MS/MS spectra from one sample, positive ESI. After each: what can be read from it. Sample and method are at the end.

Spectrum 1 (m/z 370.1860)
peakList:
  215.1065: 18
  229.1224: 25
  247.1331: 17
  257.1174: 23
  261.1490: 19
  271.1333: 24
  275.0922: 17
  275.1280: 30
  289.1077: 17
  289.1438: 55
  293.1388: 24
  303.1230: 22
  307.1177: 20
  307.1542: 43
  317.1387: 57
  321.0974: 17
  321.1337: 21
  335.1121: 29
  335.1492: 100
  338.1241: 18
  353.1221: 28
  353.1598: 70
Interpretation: Likely formula C18H24O7 ([M+NH4]+, ion C18H28NO7+). Elutes at 5.7 min.
Peaks:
229.1224 C15H17O2+
247.1331 C15H19O3+
257.1174 C16H17O3+
261.1490 C16H21O3+
271.1333 C17H19O3+ (loss of CH9NO4)
275.0922 C15H15O5+ (loss of C3H13NO2)
275.1280 C16H19O4+ (loss of C2H9NO3)
289.1077 C16H17O5+ (loss of C2H11NO2)
289.1438 C17H21O4+ (loss of CH7NO3)
293.1388 C16H21O5+ (loss of C2H7NO2)
303.1230 C17H19O5+ (loss of CH9NO2)
307.1177 C16H19O6+ (loss of C2H9NO)
307.1542 C17H23O5+ (loss of CH5NO2)
317.1387 C18H21O5+ (loss of 2 H2O + NH3)
321.1337 C17H21O6+ (loss of CH7NO)
335.1492 C18H23O6+ (loss of H2O + NH3)
353.1598 C18H25O7+ (loss of NH3)

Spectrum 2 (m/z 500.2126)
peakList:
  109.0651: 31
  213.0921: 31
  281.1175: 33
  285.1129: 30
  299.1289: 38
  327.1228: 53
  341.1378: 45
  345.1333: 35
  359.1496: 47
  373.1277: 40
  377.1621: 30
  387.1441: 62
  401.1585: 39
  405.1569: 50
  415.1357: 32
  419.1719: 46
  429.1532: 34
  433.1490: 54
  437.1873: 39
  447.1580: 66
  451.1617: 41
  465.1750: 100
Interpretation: Likely formula C23H30O11 ([M+NH4]+, ion C23H34NO11+). Elutes at 5.7 min.
Peaks:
109.0651 C7H9O+
213.0921 C14H13O2+
341.1378 C20H21O5+
359.1496 C20H23O6+
373.1277 C20H21O7+
377.1621 C20H25O7+
387.1441 C21H23O7+
405.1569 C21H25O8+ (loss of C2H9NO3)
419.1719 C22H27O8+ (loss of CH7NO3)
433.1490 C22H25O9+ (loss of CH9NO2)
451.1617 C22H27O10+ (loss of CH7NO)
465.1750 C23H29O10+ (loss of H2O + NH3)

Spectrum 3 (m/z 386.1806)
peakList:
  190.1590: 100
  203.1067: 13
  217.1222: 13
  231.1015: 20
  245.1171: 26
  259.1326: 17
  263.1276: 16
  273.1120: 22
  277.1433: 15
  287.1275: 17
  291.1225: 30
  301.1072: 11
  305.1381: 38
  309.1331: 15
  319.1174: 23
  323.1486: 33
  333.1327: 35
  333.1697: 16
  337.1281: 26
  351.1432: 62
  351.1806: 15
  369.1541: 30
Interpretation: Composition C18H28NO8+; not identified further. Elutes at 5.8 min.
Peaks:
190.1590 C13H20N+
203.1067 C13H15O2+
217.1222 C14H17O2+
245.1171 C15H17O3+
259.1326 C16H19O3+
263.1276 C15H19O4+
273.1120 C16H17O4+
277.1433 C16H21O4+
287.1275 C17H19O4+ (loss of CH9NO4)
291.1225 C16H19O5+ (loss of C2H9NO3)
301.1072 C17H17O5+ (loss of CH11NO3)
305.1381 C17H21O5+ (loss of CH7NO3)
309.1331 C16H21O6+ (loss of C2H7NO2)
319.1174 C17H19O6+ (loss of CH9NO2)
323.1486 C17H23O6+ (loss of CH5NO2)
333.1327 C18H21O6+ (loss of 2 H2O + NH3)
337.1281 C17H21O7+ (loss of CH7NO)
351.1432 C18H23O7+ (loss of H2O + NH3)
369.1541 C18H25O8+ (loss of NH3)

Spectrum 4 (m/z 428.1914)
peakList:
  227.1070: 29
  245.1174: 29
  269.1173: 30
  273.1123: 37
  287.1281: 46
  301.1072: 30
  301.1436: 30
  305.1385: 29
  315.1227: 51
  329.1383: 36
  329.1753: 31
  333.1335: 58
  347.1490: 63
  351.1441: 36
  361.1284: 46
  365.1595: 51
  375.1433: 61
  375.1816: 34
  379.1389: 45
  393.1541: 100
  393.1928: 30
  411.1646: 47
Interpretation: Likely formula C20H26O9 ([M+NH4]+, ion C20H30NO9+). Elutes at 5.8 min.
Peaks:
227.1070 C15H15O2+
245.1174 C15H17O3+
269.1173 C17H17O3+
287.1281 C17H19O4+
301.1072 C17H17O5+
301.1436 C18H21O4+
305.1385 C17H21O5+
315.1227 C18H19O5+
329.1383 C19H21O5+ (loss of CH9NO4)
333.1335 C18H21O6+ (loss of C2H9NO3)
347.1490 C19H23O6+ (loss of CH7NO3)
351.1441 C18H23O7+ (loss of C2H7NO2)
361.1284 C19H21O7+ (loss of CH9NO2)
365.1595 C19H25O7+ (loss of CH5NO2)
375.1433 C20H23O7+ (loss of 2 H2O + NH3)
379.1389 C19H23O8+ (loss of CH7NO)
393.1541 C20H25O8+ (loss of H2O + NH3)
411.1646 C20H27O9+ (loss of NH3)

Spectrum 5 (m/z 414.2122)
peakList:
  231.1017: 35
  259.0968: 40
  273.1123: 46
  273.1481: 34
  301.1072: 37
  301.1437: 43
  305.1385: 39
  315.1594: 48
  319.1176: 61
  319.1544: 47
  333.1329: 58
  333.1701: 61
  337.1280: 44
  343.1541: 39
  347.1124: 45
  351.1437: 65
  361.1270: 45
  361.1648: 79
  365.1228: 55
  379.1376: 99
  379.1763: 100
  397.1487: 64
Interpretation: Likely formula C20H28O8 ([M+NH4]+, ion C20H32NO8+). Elutes at 5.8 min.
Peaks:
273.1481 C17H21O3+
301.1072 C17H17O5+
301.1437 C18H21O4+
305.1385 C17H21O5+
315.1594 C19H23O4+ (loss of CH9NO4)
319.1176 C17H19O6+ (loss of C3H13NO2)
319.1544 C18H23O5+ (loss of C2H9NO3)
333.1329 C18H21O6+ (loss of C2H11NO2)
333.1701 C19H25O5+ (loss of CH7NO3)
337.1280 C17H21O7+ (loss of C3H11NO)
343.1541 C20H23O5+ (loss of H9NO3)
351.1437 C18H23O7+ (loss of C2H9NO)
361.1648 C20H25O6+ (loss of 2 H2O + NH3)
379.1763 C20H27O7+ (loss of H2O + NH3)

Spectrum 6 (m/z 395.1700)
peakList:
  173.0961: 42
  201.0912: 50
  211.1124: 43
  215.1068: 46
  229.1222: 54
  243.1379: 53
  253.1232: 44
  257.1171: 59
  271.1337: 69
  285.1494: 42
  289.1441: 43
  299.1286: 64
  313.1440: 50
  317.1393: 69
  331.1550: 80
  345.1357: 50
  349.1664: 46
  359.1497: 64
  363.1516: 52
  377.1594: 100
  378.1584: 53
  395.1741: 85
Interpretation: No confident match or formula. Elutes at 5.8 min.

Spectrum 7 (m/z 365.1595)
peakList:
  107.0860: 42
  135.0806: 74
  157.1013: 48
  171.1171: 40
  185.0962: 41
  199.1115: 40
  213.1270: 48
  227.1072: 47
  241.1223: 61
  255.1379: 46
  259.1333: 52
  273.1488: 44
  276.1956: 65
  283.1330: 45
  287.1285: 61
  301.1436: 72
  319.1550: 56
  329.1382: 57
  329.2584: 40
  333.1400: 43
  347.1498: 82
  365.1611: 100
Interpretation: Composition C19H25O7+; not identified further. Elutes at 5.8 min.
Peaks:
107.0860 C8H11+
135.0806 C9H11O+
157.1013 C12H13+
171.1171 C13H15+
185.0962 C13H13O+
199.1115 C14H15O+
213.1270 C15H17O+
227.1072 C15H15O2+
241.1223 C16H17O2+
255.1379 C17H19O2+
259.1333 C16H19O3+
273.1488 C17H21O3+ (loss of C2H4O4)
283.1330 C18H19O3+ (loss of CH6O4)
287.1285 C17H19O4+ (loss of C2H6O3)
301.1436 C18H21O4+ (loss of CH2O2 + H2O)
319.1550 C18H23O5+ (loss of CH2O2)
329.1382 C19H21O5+ (loss of 2 H2O)
347.1498 C19H23O6+ (loss of H2O)
365.1611 precursor

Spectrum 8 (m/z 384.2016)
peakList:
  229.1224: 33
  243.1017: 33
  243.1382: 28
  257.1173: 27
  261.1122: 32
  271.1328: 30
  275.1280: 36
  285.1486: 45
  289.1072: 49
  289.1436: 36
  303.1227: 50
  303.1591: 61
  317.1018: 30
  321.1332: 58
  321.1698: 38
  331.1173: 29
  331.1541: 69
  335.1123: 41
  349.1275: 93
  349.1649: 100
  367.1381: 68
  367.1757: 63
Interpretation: Likely formula C19H26O7 ([M+NH4]+, ion C19H30NO7+). Elutes at 5.9 min.
Peaks:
243.1382 C16H19O2+
257.1173 C16H17O3+
271.1328 C17H19O3+
275.1280 C16H19O4+
285.1486 C18H21O3+ (loss of CH9NO4)
289.1072 C16H17O5+ (loss of C3H13NO2)
289.1436 C17H21O4+ (loss of C2H9NO3)
303.1227 C17H19O5+ (loss of C2H11NO2)
303.1591 C18H23O4+ (loss of CH7NO3)
321.1332 C17H21O6+ (loss of C2H9NO)
321.1698 C18H25O5+ (loss of CH5NO2)
331.1541 C19H23O5+ (loss of 2 H2O + NH3)
349.1649 C19H25O6+ (loss of H2O + NH3)
367.1757 C19H27O7+ (loss of NH3)

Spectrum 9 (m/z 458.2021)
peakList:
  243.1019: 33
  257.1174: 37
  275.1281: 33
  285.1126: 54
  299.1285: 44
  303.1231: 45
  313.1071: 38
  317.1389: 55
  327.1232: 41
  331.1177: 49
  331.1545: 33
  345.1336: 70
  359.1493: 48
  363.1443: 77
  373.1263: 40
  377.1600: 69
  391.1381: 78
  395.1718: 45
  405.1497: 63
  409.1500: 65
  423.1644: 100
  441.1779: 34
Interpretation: Likely formula C21H28O10 ([M+NH4]+, ion C21H32NO10+). Elutes at 5.9 min.
Peaks:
243.1019 C15H15O3+
275.1281 C16H19O4+
299.1285 C18H19O4+
313.1071 C18H17O5+
317.1389 C18H21O5+
327.1232 C19H19O5+
331.1177 C18H19O6+
331.1545 C19H23O5+
345.1336 C19H21O6+
359.1493 C20H23O6+ (loss of CH9NO4)
363.1443 C19H23O7+ (loss of C2H9NO3)
377.1600 C20H25O7+ (loss of CH7NO3)
391.1381 C20H23O8+ (loss of CH9NO2)
395.1718 C20H27O8+ (loss of CH5NO2)
409.1500 C20H25O9+ (loss of CH7NO)
423.1644 C21H27O9+ (loss of H2O + NH3)
441.1779 C21H29O10+ (loss of NH3)

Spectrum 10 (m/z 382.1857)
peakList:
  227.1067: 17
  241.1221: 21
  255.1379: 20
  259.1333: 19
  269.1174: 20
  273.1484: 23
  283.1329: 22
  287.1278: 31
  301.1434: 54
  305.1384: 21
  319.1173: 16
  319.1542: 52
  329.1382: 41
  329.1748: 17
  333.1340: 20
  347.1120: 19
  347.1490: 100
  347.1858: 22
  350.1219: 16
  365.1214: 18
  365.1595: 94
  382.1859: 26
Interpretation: Likely formula C19H24O7 ([M+NH4]+, ion C19H28NO7+). Elutes at 5.9 min.
Peaks:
241.1221 C16H17O2+
255.1379 C17H19O2+
259.1333 C16H19O3+
269.1174 C17H17O3+
273.1484 C17H21O3+
283.1329 C18H19O3+ (loss of CH9NO4)
287.1278 C17H19O4+ (loss of C2H9NO3)
301.1434 C18H21O4+ (loss of CH7NO3)
305.1384 C17H21O5+ (loss of C2H7NO2)
319.1173 C17H19O6+ (loss of C2H9NO)
319.1542 C18H23O5+ (loss of CH5NO2)
329.1382 C19H21O5+ (loss of 2 H2O + NH3)
333.1340 C18H21O6+ (loss of CH7NO)
347.1490 C19H23O6+ (loss of H2O + NH3)
365.1595 C19H25O7+ (loss of NH3)
382.1859 precursor

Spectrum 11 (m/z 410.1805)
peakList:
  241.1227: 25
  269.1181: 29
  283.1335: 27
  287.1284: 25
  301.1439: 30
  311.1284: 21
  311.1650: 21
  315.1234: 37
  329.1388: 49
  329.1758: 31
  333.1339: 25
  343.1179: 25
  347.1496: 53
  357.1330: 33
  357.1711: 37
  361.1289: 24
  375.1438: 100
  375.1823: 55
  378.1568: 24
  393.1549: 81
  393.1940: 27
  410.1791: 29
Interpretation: Composition C20H28NO8+; not identified further. Elutes at 5.9 min.
Peaks:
241.1227 C16H17O2+
269.1181 C17H17O3+
283.1335 C18H19O3+
287.1284 C17H19O4+
301.1439 C18H21O4+
311.1284 C19H19O4+ (loss of CH9NO4)
315.1234 C18H19O5+ (loss of C2H9NO3)
329.1388 C19H21O5+ (loss of CH7NO3)
333.1339 C18H21O6+ (loss of C2H7NO2)
343.1179 C19H19O6+ (loss of CH9NO2)
347.1496 C19H23O6+ (loss of CH5NO2)
357.1330 C20H21O6+ (loss of 2 H2O + NH3)
361.1289 C19H21O7+ (loss of CH7NO)
375.1438 C20H23O7+ (loss of H2O + NH3)
378.1568 C19H24NO7+ (loss of CH4O)
393.1549 C20H25O8+ (loss of NH3)
410.1791 precursor

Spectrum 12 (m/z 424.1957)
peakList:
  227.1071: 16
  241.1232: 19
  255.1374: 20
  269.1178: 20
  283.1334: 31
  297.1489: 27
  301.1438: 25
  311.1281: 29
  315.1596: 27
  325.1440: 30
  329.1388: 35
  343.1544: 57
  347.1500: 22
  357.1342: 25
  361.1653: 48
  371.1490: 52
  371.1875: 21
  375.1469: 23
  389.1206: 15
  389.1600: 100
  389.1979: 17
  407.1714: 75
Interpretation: Likely formula C21H26O8 ([M+NH4]+, ion C21H30NO8+). Elutes at 5.9 min.
Peaks:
227.1071 C15H15O2+
241.1232 C16H17O2+
255.1374 C17H19O2+
283.1334 C18H19O3+
297.1489 C19H21O3+
301.1438 C18H21O4+
311.1281 C19H19O4+
315.1596 C19H23O4+
325.1440 C20H21O4+ (loss of CH9NO4)
329.1388 C19H21O5+ (loss of C2H9NO3)
343.1544 C20H23O5+ (loss of CH7NO3)
347.1500 C19H23O6+ (loss of C2H7NO2)
357.1342 C20H21O6+ (loss of CH9NO2)
361.1653 C20H25O6+ (loss of CH5NO2)
371.1490 C21H23O6+ (loss of 2 H2O + NH3)
389.1600 C21H25O7+ (loss of H2O + NH3)
407.1714 C21H27O8+ (loss of NH3)

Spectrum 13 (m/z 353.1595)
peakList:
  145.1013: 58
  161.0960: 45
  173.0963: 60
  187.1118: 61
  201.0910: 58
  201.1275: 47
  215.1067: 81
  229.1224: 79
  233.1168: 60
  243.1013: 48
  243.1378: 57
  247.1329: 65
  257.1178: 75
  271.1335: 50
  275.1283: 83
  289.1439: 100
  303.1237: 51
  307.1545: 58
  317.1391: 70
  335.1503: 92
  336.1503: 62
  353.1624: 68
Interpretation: Composition C18H25O7+; not identified further. Elutes at 5.9 min.
Peaks:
145.1013 C11H13+
161.0960 C11H13O+
173.0963 C12H13O+
187.1118 C13H15O+
201.0910 C13H13O2+
201.1275 C14H17O+
215.1067 C14H15O2+
229.1224 C15H17O2+
233.1168 C14H17O3+
243.1013 C15H15O3+
243.1378 C16H19O2+
247.1329 C15H19O3+
257.1178 C16H17O3+ (loss of C2H8O4)
271.1335 C17H19O3+ (loss of CH6O4)
275.1283 C16H19O4+ (loss of C2H6O3)
289.1439 C17H21O4+ (loss of CH2O2 + H2O)
303.1237 C17H19O5+ (loss of CH6O2)
307.1545 C17H23O5+ (loss of CH2O2)
317.1391 C18H21O5+ (loss of 2 H2O)
335.1503 C18H23O6+ (loss of H2O)
353.1624 precursor

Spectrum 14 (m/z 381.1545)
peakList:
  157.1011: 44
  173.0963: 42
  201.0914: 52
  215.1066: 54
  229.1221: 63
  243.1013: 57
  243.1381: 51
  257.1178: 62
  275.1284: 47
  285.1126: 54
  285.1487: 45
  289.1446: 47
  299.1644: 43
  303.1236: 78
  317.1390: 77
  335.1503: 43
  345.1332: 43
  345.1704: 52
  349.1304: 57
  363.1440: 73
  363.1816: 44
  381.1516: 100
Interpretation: Unassigned. Elutes at 6.0 min.

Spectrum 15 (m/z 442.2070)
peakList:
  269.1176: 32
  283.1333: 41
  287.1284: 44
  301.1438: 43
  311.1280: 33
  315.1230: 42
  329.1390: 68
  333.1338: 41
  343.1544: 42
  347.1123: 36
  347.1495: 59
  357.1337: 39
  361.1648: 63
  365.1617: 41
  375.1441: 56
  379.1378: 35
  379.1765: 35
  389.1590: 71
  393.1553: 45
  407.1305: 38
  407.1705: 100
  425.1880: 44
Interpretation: Likely formula C21H28O9 ([M+NH4]+, ion C21H32NO9+). Elutes at 6.0 min.
Peaks:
283.1333 C18H19O3+
301.1438 C18H21O4+
311.1280 C19H19O4+
315.1230 C18H19O5+
329.1390 C19H21O5+
333.1338 C18H21O6+
343.1544 C20H23O5+ (loss of CH9NO4)
347.1123 C18H19O7+ (loss of C3H13NO2)
347.1495 C19H23O6+ (loss of C2H9NO3)
357.1337 C20H21O6+ (loss of CH11NO3)
361.1648 C20H25O6+ (loss of CH7NO3)
365.1617 C19H25O7+ (loss of C2H7NO2)
375.1441 C20H23O7+ (loss of CH9NO2)
379.1765 C20H27O7+ (loss of CH5NO2)
389.1590 C21H25O7+ (loss of 2 H2O + NH3)
393.1553 C20H25O8+ (loss of CH7NO)
407.1705 C21H27O8+ (loss of H2O + NH3)

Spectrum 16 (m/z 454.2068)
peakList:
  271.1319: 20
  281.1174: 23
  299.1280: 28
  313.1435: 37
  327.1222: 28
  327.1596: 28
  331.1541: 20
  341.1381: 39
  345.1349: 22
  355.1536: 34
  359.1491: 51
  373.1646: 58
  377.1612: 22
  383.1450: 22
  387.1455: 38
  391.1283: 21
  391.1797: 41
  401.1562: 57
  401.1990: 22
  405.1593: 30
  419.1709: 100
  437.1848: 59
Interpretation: Likely formula C22H28O9 ([M+NH4]+, ion C22H32NO9+). Elutes at 6.0 min.
Peaks:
313.1435 C19H21O4+
327.1222 C19H19O5+
327.1596 C20H23O4+
331.1541 C19H23O5+
341.1381 C20H21O5+
345.1349 C19H21O6+
355.1536 C21H23O5+ (loss of CH9NO4)
359.1491 C20H23O6+ (loss of C2H9NO3)
373.1646 C21H25O6+ (loss of CH7NO3)
377.1612 C20H25O7+ (loss of C2H7NO2)
387.1455 C21H23O7+ (loss of CH9NO2)
419.1709 C22H27O8+ (loss of H2O + NH3)

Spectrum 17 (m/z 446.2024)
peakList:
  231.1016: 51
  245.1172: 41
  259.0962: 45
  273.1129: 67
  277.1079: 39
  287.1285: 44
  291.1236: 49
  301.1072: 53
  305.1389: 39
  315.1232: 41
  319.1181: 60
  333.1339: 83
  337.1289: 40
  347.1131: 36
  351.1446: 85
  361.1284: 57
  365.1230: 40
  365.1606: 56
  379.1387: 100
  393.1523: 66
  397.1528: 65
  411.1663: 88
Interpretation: Likely formula C20H28O10 ([M+NH4]+, ion C20H32NO10+). Elutes at 6.0 min.
Peaks:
231.1016 C14H15O3+
245.1172 C15H17O3+
287.1285 C17H19O4+
301.1072 C17H17O5+
305.1389 C17H21O5+
315.1232 C18H19O5+
319.1181 C17H19O6+
333.1339 C18H21O6+
337.1289 C17H21O7+
347.1131 C18H19O7+ (loss of C2H13NO3)
351.1446 C18H23O7+ (loss of C2H9NO3)
361.1284 C19H21O7+ (loss of CH11NO3)
365.1230 C18H21O8+ (loss of C2H11NO2)
365.1606 C19H25O7+ (loss of CH7NO3)
379.1387 C19H23O8+ (loss of CH9NO2)
411.1663 C20H27O9+ (loss of H2O + NH3)

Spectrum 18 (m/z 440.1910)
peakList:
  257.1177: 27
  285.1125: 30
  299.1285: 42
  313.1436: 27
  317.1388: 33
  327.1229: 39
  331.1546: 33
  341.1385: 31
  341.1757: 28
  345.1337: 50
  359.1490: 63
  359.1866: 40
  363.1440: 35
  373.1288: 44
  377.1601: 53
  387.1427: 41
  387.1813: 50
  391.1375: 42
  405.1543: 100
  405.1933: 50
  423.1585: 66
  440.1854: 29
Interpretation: Likely formula C21H26O9 ([M+NH4]+, ion C21H30NO9+). Elutes at 6.1 min.
Peaks:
257.1177 C16H17O3+
299.1285 C18H19O4+
313.1436 C19H21O4+
317.1388 C18H21O5+
327.1229 C19H19O5+
331.1546 C19H23O5+
341.1385 C20H21O5+ (loss of CH9NO4)
345.1337 C19H21O6+ (loss of C2H9NO3)
359.1490 C20H23O6+ (loss of CH7NO3)
363.1440 C19H23O7+ (loss of C2H7NO2)
373.1288 C20H21O7+ (loss of CH9NO2)
377.1601 C20H25O7+ (loss of CH5NO2)
405.1543 C21H25O8+ (loss of H2O + NH3)

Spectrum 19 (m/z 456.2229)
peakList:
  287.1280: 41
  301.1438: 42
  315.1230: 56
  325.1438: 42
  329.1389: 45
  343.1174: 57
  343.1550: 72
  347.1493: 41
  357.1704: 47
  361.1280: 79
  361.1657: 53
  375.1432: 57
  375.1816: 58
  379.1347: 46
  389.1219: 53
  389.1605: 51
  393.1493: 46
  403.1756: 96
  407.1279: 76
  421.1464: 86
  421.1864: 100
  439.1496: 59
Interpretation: Composition C22H34NO9+; not identified further. Elutes at 6.1 min.
Peaks:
325.1438 C20H21O4+
329.1389 C19H21O5+
343.1174 C19H19O6+
343.1550 C20H23O5+
347.1493 C19H23O6+
357.1704 C21H25O5+ (loss of CH9NO4)
361.1280 C19H21O7+ (loss of C3H13NO2)
361.1657 C20H25O6+ (loss of C2H9NO3)
375.1432 C20H23O7+ (loss of C2H11NO2)
375.1816 C21H27O6+ (loss of CH7NO3)
389.1605 C21H25O7+ (loss of CH9NO2)
403.1756 C22H27O7+ (loss of 2 H2O + NH3)
421.1864 C22H29O8+ (loss of H2O + NH3)

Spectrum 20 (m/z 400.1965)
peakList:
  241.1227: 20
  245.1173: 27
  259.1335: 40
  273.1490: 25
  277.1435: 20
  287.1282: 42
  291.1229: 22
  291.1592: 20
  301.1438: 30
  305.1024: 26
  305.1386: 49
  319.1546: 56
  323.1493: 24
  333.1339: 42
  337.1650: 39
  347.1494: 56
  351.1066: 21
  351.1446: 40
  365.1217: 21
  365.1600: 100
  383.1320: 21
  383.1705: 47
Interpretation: Likely formula C19H26O8 ([M+NH4]+, ion C19H30NO8+). Elutes at 6.1 min.
Peaks:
241.1227 C16H17O2+
259.1335 C16H19O3+
273.1490 C17H21O3+
277.1435 C16H21O4+
287.1282 C17H19O4+
291.1229 C16H19O5+
291.1592 C17H23O4+
301.1438 C18H21O4+ (loss of CH9NO4)
305.1024 C16H17O6+ (loss of C3H13NO2)
305.1386 C17H21O5+ (loss of C2H9NO3)
319.1546 C18H23O5+ (loss of CH7NO3)
323.1493 C17H23O6+ (loss of C2H7NO2)
333.1339 C18H21O6+ (loss of CH9NO2)
337.1650 C18H25O6+ (loss of CH5NO2)
347.1494 C19H23O6+ (loss of 2 H2O + NH3)
351.1446 C18H23O7+ (loss of CH7NO)
365.1600 C19H25O7+ (loss of H2O + NH3)
383.1705 C19H27O8+ (loss of NH3)

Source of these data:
Source given for the study: environmental samples
Instrument: Q Exactive
Preparation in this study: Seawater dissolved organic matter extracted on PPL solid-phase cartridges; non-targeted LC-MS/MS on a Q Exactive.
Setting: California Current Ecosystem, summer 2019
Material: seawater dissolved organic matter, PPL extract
Extract: PPL solid-phase extraction
Title: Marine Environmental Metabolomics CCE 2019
